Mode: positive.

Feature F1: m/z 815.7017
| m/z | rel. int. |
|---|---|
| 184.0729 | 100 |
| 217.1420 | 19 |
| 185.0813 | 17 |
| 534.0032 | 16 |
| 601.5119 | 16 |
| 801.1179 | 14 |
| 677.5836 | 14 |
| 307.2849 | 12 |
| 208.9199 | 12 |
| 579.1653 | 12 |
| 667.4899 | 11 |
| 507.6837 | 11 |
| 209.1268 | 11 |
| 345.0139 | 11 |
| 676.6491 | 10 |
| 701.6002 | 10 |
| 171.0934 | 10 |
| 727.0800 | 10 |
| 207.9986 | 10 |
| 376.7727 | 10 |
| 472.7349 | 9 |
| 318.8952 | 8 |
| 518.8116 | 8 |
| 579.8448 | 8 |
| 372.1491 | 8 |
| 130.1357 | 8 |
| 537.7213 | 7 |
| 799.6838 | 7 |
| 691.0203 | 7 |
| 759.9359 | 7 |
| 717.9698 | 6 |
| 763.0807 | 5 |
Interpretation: Level 3: SM 42:1;O2 | C47H95N2O6P | [M+H]+. RT 413 s.
Peak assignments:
- 184.0729 = C5H15NO4P+
- 209.1268 = C11H17N2O2+
- 677.5836 = C39H82O6P+

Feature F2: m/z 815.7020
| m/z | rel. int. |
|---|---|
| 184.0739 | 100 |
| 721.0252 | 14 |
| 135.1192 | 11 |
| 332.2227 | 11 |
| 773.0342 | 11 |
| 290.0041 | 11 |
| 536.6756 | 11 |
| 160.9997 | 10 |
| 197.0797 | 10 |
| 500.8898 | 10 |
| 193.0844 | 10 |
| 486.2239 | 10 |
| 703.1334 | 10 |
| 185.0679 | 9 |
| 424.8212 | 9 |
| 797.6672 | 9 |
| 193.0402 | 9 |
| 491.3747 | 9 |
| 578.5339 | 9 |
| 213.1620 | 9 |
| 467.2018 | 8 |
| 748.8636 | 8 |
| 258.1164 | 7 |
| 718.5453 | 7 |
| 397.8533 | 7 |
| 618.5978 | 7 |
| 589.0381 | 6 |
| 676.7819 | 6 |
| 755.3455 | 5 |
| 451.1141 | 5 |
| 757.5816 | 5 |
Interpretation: Fragments are those of a sphingomyelin. Mass fits SM 42:1;O2, C47H95N2O6P, as [M+H]+. RT 423 s.
Peak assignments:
- 160.9997 = C5H6O4P+
- 184.0739 = C5H15NO4P+
- 185.0679 = C4H14N2O4P+
- 193.0844 = C11H13O3+
- 213.1620 = C16H21+
- 332.2227 = C20H30NO3+

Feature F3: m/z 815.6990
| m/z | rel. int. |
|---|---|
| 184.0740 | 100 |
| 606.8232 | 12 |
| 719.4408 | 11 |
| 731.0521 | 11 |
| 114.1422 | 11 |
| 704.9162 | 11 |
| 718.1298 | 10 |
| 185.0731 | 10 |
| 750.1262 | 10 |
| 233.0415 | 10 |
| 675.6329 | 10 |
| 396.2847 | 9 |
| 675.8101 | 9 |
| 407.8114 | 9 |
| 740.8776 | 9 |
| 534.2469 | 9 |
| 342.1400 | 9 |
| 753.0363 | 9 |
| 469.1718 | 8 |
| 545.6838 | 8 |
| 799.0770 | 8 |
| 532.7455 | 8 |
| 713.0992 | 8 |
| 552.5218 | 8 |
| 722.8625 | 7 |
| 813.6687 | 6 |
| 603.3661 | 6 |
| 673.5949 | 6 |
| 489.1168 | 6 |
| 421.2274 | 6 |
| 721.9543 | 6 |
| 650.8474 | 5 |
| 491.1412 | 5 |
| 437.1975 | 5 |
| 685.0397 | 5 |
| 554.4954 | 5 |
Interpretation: sphingomyelin; SM 42:1;O2; C47H95N2O6P; [M+H]+. RT 425 s.
Peak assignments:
- 184.0740 = C5H15NO4P+
- 673.5949 = C40H82O5P+

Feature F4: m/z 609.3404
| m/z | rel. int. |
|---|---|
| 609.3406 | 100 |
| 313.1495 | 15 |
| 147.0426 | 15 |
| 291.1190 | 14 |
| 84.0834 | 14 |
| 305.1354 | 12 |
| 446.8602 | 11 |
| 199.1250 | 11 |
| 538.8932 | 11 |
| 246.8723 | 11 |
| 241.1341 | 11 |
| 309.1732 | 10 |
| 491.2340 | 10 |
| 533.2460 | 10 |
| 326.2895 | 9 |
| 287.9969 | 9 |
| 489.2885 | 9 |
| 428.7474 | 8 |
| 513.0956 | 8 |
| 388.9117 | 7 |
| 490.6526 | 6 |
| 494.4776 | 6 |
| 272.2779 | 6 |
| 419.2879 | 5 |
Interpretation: Unknown. RT 469 s.

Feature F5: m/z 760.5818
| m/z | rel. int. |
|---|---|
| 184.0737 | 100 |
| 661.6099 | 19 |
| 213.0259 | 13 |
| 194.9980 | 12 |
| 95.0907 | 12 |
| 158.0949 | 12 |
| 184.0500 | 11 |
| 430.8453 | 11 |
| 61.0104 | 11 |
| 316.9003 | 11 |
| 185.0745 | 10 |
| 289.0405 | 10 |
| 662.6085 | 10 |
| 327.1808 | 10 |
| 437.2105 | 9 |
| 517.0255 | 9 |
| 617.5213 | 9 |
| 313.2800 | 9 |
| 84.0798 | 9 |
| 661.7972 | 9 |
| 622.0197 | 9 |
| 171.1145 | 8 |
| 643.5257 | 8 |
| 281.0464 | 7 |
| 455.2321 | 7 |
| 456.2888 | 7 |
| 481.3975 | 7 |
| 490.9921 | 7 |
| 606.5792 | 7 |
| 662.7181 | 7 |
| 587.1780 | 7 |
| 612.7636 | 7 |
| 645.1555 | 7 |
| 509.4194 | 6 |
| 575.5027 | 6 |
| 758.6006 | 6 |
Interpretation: Lipid: PC 34:1 (C42H82NO8P, [M+H]+). RT 475 s.
Peak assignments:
- 84.0798 = C5H10N+
- 184.0737 = C5H15NO4P+
- 509.4194 = C31H57O5+
- 575.5027 = C37H67O4+
- 662.6085 = C42H80NO4+

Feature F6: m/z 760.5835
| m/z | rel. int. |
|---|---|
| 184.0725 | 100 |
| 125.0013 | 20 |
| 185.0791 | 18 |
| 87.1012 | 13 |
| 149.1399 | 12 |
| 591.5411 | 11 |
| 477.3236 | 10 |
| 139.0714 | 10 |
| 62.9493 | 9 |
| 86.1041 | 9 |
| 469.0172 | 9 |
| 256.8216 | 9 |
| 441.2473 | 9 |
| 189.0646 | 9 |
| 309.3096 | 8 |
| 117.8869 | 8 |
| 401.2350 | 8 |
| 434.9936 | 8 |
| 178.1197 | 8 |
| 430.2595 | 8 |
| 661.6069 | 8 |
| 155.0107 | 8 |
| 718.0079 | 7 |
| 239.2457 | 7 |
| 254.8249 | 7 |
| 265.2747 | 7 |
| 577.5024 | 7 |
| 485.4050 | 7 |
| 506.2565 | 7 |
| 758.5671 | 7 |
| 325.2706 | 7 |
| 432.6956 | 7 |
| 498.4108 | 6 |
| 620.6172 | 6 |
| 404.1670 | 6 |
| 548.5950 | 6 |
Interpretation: [M+H]+ of PC 34:1, C42H82NO8P (rule-based lipid annotation). RT 482 s.
Peak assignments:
- 155.0107 = C3H8O5P+
- 184.0725 = C5H15NO4P+
- 430.2595 = C18H41NO8P+
- 498.4108 = C29H57NO3P+

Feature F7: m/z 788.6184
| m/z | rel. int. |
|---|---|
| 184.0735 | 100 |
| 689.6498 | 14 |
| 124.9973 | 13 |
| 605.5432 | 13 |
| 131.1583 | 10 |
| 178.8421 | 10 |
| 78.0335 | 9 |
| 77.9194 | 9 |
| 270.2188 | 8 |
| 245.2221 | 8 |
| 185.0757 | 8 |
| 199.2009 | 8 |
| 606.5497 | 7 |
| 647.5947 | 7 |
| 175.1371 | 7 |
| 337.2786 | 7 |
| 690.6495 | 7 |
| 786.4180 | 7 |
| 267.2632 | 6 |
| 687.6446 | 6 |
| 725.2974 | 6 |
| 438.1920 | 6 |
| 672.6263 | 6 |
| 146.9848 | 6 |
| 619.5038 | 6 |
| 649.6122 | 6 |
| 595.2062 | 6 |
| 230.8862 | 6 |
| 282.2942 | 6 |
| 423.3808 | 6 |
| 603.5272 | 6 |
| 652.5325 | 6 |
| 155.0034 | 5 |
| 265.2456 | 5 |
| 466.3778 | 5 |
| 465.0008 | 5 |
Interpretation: Ion formula C44H87NO8P+; adduct and structure open. Confidence 0.98. RT 527 s.
Peak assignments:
- 78.0335 = C5H4N+
- 146.9848 = C4H4O4P+
- 184.0735 = C5H15NO4P+
- 423.3808 = C27H51O3+
- 619.5038 = C35H72O6P+
- 647.5947 = C42H79O4+
- 649.6122 = C42H81O4+

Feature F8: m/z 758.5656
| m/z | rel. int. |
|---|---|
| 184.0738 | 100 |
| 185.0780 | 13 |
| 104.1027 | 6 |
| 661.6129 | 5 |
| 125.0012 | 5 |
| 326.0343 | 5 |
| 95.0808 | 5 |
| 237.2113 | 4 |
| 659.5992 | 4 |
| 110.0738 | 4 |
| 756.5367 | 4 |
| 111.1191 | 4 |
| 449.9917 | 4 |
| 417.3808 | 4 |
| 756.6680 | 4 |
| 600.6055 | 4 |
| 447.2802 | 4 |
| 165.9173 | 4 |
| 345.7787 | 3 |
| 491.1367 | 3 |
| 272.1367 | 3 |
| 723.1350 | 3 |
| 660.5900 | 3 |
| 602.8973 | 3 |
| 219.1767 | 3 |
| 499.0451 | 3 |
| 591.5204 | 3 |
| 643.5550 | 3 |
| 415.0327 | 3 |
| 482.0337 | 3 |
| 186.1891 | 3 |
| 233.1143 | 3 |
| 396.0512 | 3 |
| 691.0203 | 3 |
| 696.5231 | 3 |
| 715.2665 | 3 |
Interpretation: [M+H]+ of PC 34:2, C42H80NO8P (rule-based lipid annotation). RT 534 s.
Peak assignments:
- 125.0012 = C2H6O4P+
- 184.0738 = C5H15NO4P+

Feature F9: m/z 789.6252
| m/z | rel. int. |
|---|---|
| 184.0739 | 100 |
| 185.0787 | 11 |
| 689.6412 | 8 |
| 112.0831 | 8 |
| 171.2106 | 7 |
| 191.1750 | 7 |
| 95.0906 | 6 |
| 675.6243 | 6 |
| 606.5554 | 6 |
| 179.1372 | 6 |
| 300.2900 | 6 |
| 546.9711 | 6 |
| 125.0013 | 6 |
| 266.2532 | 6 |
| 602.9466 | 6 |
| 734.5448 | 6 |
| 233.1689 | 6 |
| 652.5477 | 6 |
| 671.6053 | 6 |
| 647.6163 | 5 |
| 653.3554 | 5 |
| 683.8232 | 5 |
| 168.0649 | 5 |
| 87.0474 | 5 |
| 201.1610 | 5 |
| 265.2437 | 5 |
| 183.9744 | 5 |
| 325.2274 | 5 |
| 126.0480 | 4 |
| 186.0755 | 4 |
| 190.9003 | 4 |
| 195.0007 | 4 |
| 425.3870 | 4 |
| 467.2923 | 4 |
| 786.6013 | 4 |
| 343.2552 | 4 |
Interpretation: Not annotated. RT 559 s.

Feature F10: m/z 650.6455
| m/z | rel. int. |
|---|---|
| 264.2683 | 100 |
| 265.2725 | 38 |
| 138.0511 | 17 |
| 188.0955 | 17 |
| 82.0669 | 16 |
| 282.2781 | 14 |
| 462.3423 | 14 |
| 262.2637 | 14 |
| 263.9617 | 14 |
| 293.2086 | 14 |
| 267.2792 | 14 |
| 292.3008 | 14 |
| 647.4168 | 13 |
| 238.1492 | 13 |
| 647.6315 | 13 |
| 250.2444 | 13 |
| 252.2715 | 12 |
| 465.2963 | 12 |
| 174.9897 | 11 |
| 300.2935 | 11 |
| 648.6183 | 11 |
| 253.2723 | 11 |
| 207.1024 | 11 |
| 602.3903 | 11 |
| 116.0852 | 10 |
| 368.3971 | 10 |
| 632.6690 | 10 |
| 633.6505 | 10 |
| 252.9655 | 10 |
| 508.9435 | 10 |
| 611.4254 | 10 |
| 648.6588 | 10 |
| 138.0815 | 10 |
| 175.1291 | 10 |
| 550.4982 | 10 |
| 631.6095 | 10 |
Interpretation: [M+H]+ of Cer 18:1;O2/24:0, C42H83NO3 (rule-based lipid annotation). RT 581 s.
Peak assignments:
- 264.2683 = C18H34N+
- 282.2781 = C18H36NO+
- 292.3008 = C20H38N+

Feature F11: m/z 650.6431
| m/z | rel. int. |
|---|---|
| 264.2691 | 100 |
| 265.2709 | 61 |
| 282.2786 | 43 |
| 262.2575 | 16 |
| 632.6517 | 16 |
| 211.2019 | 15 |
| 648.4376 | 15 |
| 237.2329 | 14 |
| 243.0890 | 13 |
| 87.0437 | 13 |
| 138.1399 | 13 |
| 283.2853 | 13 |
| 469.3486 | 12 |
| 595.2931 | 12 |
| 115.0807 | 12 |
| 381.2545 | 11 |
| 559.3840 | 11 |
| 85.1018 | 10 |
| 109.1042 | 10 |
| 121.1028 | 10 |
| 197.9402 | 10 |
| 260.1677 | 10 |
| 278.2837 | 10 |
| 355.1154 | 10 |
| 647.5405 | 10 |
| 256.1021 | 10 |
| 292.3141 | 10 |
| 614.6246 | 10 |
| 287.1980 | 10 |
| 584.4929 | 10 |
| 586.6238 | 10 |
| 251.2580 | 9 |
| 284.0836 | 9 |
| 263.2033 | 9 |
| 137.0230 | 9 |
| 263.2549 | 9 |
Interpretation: [M+H]+ of Cer 18:1;O2/24:0, C42H83NO3 (rule-based lipid annotation). Double-bond positions are not determined. RT 588 s.
Peak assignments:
- 85.1018 = C6H13+
- 87.0437 = C4H7O2+
- 264.2691 = C18H34N+
- 278.2837 = C19H36N+
- 282.2786 = C18H36NO+
- 586.6238 = C41H80N+
- 614.6246 = C42H80NO+

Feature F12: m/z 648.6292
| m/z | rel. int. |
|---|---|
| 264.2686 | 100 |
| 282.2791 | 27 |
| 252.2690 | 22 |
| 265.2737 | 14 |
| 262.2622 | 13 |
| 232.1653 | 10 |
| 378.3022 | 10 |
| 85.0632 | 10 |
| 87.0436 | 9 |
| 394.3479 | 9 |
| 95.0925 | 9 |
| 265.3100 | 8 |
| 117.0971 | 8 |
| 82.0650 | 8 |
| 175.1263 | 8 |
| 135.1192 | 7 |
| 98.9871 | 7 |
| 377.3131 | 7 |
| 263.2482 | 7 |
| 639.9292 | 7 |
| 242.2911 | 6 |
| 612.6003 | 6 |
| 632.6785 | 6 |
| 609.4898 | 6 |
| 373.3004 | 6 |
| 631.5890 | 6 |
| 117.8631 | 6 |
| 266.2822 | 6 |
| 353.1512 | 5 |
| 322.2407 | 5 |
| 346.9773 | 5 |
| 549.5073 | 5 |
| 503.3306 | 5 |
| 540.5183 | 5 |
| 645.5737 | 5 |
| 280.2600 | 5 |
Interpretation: ceramide; Cer 18:1;O2/24:1; C42H81NO3; [M+H]+. RT 590 s.
Peak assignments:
- 82.0650 = C5H8N+
- 87.0436 = C4H7O2+
- 252.2690 = C17H34N+
- 264.2686 = C18H34N+
- 266.2822 = C18H36N+
- 282.2791 = C18H36NO+

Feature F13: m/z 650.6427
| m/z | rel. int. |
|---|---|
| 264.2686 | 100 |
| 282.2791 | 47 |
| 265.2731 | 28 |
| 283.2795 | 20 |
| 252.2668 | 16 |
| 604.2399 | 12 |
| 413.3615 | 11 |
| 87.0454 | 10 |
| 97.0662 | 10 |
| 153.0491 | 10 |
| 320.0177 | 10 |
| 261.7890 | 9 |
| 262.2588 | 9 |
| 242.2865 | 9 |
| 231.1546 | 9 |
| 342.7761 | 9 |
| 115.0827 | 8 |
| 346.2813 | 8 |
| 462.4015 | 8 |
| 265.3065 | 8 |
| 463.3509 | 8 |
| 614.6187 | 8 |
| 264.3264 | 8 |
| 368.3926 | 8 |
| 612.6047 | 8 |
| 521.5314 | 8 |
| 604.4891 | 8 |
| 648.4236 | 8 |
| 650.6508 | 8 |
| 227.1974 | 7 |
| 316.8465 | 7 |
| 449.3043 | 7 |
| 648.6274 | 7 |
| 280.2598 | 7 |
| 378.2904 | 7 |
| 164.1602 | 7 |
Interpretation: Level 3: Cer 18:1;O2/24:0 | C42H83NO3 | [M+H]+. RT 591 s.
Peak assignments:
- 87.0454 = C4H7O2+
- 97.0662 = C6H9O+
- 252.2668 = C17H34N+
- 264.2686 = C18H34N+
- 282.2791 = C18H36NO+
- 521.5314 = C35H69O2+
- 614.6187 = C42H80NO+
- 650.6508 = C42H84NO3+ (precursor)

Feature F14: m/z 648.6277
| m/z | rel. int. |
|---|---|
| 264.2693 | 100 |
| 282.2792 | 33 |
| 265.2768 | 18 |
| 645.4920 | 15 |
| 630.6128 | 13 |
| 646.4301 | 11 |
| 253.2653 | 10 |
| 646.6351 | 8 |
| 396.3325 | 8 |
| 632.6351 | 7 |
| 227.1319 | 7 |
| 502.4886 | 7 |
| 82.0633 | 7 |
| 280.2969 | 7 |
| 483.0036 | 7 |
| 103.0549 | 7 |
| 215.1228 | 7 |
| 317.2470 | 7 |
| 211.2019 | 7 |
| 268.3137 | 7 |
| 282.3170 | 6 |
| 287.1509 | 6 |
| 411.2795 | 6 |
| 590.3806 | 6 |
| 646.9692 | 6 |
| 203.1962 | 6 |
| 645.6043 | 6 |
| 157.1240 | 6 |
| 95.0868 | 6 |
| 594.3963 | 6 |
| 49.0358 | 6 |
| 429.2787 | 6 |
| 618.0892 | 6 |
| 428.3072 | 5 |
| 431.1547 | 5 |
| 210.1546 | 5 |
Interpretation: Level 3: Cer 18:1;O2/24:1 | C42H81NO3 | [M+H]+. Double-bond positions are not determined. RT 604 s.
Peak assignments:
- 95.0868 = C7H11+
- 103.0549 = C8H7+
- 264.2693 = C18H34N+
- 282.2792 = C18H36NO+
- 282.3170 = C19H40N+
- 317.2470 = C21H33O2+

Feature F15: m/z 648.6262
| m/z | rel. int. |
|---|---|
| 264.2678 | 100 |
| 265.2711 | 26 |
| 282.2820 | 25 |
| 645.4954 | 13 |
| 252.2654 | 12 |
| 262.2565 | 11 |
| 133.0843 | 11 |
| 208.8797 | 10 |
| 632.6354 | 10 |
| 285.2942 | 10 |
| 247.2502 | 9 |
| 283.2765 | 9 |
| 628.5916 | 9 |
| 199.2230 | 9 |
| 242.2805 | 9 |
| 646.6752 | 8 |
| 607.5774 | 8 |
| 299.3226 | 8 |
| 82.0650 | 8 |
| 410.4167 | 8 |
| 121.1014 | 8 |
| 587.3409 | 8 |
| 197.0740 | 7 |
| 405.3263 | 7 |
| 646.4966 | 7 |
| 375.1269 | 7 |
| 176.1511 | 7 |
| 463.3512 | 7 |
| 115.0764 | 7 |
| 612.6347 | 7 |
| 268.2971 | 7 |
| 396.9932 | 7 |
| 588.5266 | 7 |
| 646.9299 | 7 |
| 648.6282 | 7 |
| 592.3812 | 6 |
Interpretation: Lipid: Cer 18:1;O2/24:1 (C42H81NO3, [M+H]+). RT 605 s.
Peak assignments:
- 82.0650 = C5H8N+
- 115.0764 = C6H11O2+
- 121.1014 = C9H13+
- 264.2678 = C18H34N+
- 648.6282 = C42H82NO3+ (precursor)

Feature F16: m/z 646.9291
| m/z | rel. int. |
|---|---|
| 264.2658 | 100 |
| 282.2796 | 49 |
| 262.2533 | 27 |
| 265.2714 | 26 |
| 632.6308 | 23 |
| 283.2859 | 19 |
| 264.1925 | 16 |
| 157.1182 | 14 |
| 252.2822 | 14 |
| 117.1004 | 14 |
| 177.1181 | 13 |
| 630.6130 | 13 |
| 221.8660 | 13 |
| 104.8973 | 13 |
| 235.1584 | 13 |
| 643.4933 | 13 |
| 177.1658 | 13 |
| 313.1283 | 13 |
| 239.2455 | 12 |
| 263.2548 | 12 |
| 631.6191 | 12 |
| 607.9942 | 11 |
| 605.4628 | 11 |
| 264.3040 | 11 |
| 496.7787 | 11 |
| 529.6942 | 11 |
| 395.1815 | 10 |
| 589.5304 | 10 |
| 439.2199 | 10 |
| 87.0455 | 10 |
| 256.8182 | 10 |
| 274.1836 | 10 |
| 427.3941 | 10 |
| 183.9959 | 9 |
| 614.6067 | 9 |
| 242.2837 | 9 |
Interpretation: Unassigned. RT 607 s.

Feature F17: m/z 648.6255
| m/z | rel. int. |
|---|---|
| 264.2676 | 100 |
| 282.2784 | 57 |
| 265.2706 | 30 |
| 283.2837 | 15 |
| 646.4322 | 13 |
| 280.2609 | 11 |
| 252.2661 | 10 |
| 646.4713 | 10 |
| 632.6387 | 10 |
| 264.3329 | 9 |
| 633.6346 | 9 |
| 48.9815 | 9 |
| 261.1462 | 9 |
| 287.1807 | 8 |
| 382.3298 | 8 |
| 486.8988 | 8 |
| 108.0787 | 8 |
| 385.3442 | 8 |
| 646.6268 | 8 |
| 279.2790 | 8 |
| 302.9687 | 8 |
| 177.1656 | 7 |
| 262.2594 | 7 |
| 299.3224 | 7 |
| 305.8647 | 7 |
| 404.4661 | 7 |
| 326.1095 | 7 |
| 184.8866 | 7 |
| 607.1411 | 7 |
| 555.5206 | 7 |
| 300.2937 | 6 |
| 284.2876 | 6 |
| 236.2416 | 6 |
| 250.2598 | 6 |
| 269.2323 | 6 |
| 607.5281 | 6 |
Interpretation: ceramide; Cer 18:1;O2/24:1; C42H81NO3; [M+H]+. RT 616 s.
Peak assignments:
- 264.2676 = C18H34N+
- 282.2784 = C18H36NO+
- 382.3298 = C23H44NO3+

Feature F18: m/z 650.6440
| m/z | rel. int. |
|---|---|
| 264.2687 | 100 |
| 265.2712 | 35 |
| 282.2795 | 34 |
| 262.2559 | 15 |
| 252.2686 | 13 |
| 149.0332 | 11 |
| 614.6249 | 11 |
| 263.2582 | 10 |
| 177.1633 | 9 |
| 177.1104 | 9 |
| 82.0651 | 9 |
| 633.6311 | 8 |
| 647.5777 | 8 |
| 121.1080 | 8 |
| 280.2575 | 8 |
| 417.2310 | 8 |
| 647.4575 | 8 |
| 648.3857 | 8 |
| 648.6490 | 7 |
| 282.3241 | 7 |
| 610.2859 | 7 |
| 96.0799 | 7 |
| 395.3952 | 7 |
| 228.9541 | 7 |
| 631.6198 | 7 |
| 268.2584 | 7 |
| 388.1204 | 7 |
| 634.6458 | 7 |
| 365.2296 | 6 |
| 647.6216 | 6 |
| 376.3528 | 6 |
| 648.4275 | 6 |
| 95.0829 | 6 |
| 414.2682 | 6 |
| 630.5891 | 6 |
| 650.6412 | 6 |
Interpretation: ceramide; Cer 18:1;O2/24:0; C42H83NO3; [M+H]+. RT 632 s.
Peak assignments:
- 82.0651 = C5H8N+
- 96.0799 = C6H10N+
- 177.1633 = C13H21+
- 252.2686 = C17H34N+
- 264.2687 = C18H34N+
- 282.2795 = C18H36NO+
- 614.6249 = C42H80NO+
- 650.6412 = C42H84NO3+ (precursor)

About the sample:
Mass spectrometer: maXis
Sample: run type: blank
Dataset: CF Strains ASM Media
